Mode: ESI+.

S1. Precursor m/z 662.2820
{"ms2": [[263.0916,7,"C14H15O5+"],[210.0842,11],[209.0811,100,"C11H13O4+"],[191.0705,51,"C11H11O3+"],[181.0861,32,"C10H13O3+"],[181.0497,24,"C9H9O4+"],[177.0549,39,"C10H9O3+"],[167.0705,18,"C9H11O3+"],[153.0913,14,"C9H13O2+"],[149.0600,37,"C9H9O2+"],[121.0649,15,"C8H9O+"],[106.0415,9],[93.0336,13,"C6H5O+"],[86.0966,7]]}
-> Ion C33H44NO13+, likely [M+NH4]+ of C33H40O13; structure open. RT 205 s.

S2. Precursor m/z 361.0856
{"ms2": [[361.0859,6,"C17H17N2O5S+ (precursor)"],[275.0568,4],[274.0536,24,"C14H12NO3S+ (loss of C3H5NO2)"],[256.0430,4],[229.0516,14],[228.0481,100,"C13H10NOS+"],[213.1277,6,"C15H17O+"],[185.1327,6,"C14H17+"],[164.0790,2],[163.0756,13,"C10H11O2+"],[143.0858,5,"C11H11+"],[107.0857,6,"C8H11+"],[107.0493,3],[105.0337,6,"C7H5O+"]]}
-> Ion formula probably C17H17N2O5S+. RT 209 s.

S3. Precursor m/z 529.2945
{"ms2": [[477.2506,4],[476.2471,13,"C26H38NO5S+ (loss of 2 H2O + NH3)"],[352.2357,5],[351.2324,20],[334.2253,6],[333.2218,21],[315.2112,7],[227.1434,8,"C16H19O+"],[210.1361,16],[209.1328,100],[208.0641,4],[199.1484,6,"C15H19+"],[126.0222,33,"C2H8NO3S+"],[119.0857,9,"C9H11+"]]}
-> Ion C26H45N2O7S+, likely [M+NH4]+ of C26H41NO7S; structure open. Likely class: Steroids and steroid derivatives. RT 189 s.

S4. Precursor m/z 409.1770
{"ms2": [[293.2113,7],[277.2166,5],[275.2010,5],[235.1444,6,"C13H19N2O2+"],[178.0581,7],[177.0548,100,"C10H9O3+"],[148.0477,4],[147.0442,46,"C9H7O2+"],[145.0286,11,"C9H5O2+"],[109.1013,4],[95.0856,5,"C7H11+"],[81.0701,5,"C6H9+"],[67.0546,4],[55.0547,3]]}
-> Ion C23H25N2O5+, likely [M+H]+ of C23H24N2O5; structure open. Likely class: Cinnamic acids and derivatives. RT 198 s.

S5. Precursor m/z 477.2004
{"ms2": [[477.2003,68,"C25H30N2NaO6+ (precursor)"],[460.2535,13],[335.2371,24],[208.0641,21,"C13H8N2O+•"],[159.1171,13,"C12H15+"],[152.0710,13,"C8H10NO2+"],[126.0222,65],[120.0811,41,"C8H10N+"],[116.0708,100,"C5H10NO2+"],[93.0701,14,"C7H9+"],[86.0966,19,"C5H12N+"],[81.0701,13,"C6H9+"],[74.0603,44,"C3H8NO+"],[70.0655,20,"C4H8N+"]]}
-> Ion C25H30N2NaO6+, likely [M+Na]+ of C25H30N2O6; structure open. Likely class: Cinnamic acids and derivatives. Another ion of the same compound would help confirm this. RT 203 s.

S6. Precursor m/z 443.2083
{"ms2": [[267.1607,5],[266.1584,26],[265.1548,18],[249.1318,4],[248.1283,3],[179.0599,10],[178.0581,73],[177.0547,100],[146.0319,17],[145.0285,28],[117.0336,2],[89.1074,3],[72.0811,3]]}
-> No confident match or formula. RT 194 s.

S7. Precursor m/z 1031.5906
{"ms2": [[480.2783,19,"C26H42NO5S+"],[463.2708,22],[462.2677,100,"C26H40NO4S+"],[338.2563,17],[337.2530,84],[319.2424,49],[227.1797,15,"C17H23+"],[227.1433,37,"C16H19O+"],[213.1640,18,"C16H21+"],[209.1327,39],[208.0640,28,"C7H14NO4S+"],[199.1483,17,"C15H19+"],[159.1170,16,"C12H15+"],[126.0221,100,"C2H8NO3S+"]]}
-> Ion formula C52H91N2O14S2+; adduct and structure open. Likely class: Steroids and steroid derivatives. RT 208 s.
Ranked candidates for C26H45NO7S [2M+H]+: 30% Taurocholic acid, CC(CCC(=O)NCCS(=O)(=O)O)C1CCC2C3C(O)CC4CC(O)CCC4(C)C3CC(O)C12C; 70% something else

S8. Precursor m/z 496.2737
{"ms2": [[353.2484,11,"C24H33O2+"],[337.2524,6],[335.2374,14,"C24H31O+"],[229.1588,6,"C16H21O+"],[225.1641,6,"C17H21+"],[208.0642,9,"C7H14NO4S+"],[184.0736,64,"C9H12O4+•"],[159.1171,8,"C12H15+"],[133.1014,8,"C10H13+"],[126.0221,100,"C2H8NO3S+"],[119.0857,7,"C9H11+"],[104.1072,11],[95.0856,8,"C7H11+"],[86.0967,6,"C5H12N+"]]}
-> C26H41NO6S, [M+H]+: CC(CCC(=O)NCCS(=O)(=O)O)C1CCC2C3C=CC4CC(=O)CCC4(C)C3CC(O)C12C or an isomer (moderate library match). RT 196 s.

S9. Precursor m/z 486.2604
{"ms2": [[441.2025,5,"C24H29N2O6+ (loss of C2H7N)"],[291.1343,3],[266.1586,5],[265.1551,35,"C14H21N2O3+"],[248.1284,4,"C14H18NO3+"],[178.0581,11],[177.0548,100,"C10H9O3+"],[145.0287,17,"C9H5O2+"]]}
-> Ion formula C26H36N3O6+; adduct and structure open. Another ion of the same compound would help confirm this. RT 194 s.

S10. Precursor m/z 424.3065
{"ms2": [[352.2633,18,"C24H34NO+ (loss of H8O4)"],[335.2376,21,"C24H31O+ (loss of H11NO4)"],[263.1645,31,"C16H23O3+"],[256.2142,16],[255.2114,35],[253.1957,20],[191.0706,38,"C11H11O3+"],[177.0549,25,"C10H9O3+"],[133.1016,18,"C10H13+"],[123.0443,43,"C7H7O2+"],[100.0757,21,"C5H10NO+"],[85.0286,100,"C4H5O2+"],[84.0810,42,"C5H10N+"],[60.0813,26,"C3H10N+"]]}
-> Lipid: CAR 17:3;O (C24H41NO5, [M+H]+). RT 205 s.

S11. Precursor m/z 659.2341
{"ms2": [[415.1388,9,"C22H23O8+"],[279.0869,10,"C14H15O6+"],[261.0759,4],[249.0761,4],[235.0970,13,"C13H15O4+"],[233.0811,10,"C13H13O4+"],[221.0817,7,"C12H13O4+"],[217.0864,7,"C13H13O3+"],[207.0660,5,"C11H11O4+"],[182.0531,9],[181.0498,100,"C9H9O4+"],[175.0757,4],[167.0705,11,"C9H11O3+"],[161.0601,3]]}
-> Ion C33H39O14+, likely [M+H]+ of C33H38O14; structure open. Likely class: Furanoid lignans. RT 203 s.

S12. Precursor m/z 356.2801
{"ms2": [[338.2697,14,"C20H36NO3+ (loss of H2O)"],[321.2618,11],[320.2587,42,"C20H34NO2+ (loss of 2 H2O)"],[238.1806,21,"C14H24NO2+"],[216.1599,27,"C11H22NO3+"],[198.1491,50,"C11H20NO2+"],[119.0857,12,"C9H11+"],[109.1014,15,"C8H13+"],[95.0857,22,"C7H11+"],[95.0492,16,"C6H7O+"],[85.0287,53,"C4H5O2+"],[81.0701,22,"C6H9+"],[67.0547,12,"C5H7+"],[62.0605,100,"C2H8NO+"]]}
-> Ion formula C20H38NO4+; adduct and structure open. Likely class: Organonitrogen compounds. RT 199 s.

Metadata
Species: Mus musculus
Mass spectrometer: Q Exactive
Study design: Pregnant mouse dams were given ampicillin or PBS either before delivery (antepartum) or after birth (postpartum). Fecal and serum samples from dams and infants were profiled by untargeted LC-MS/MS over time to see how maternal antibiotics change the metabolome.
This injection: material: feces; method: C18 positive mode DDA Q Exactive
Study: Maternal Infant Mouse Antibiotics
Repository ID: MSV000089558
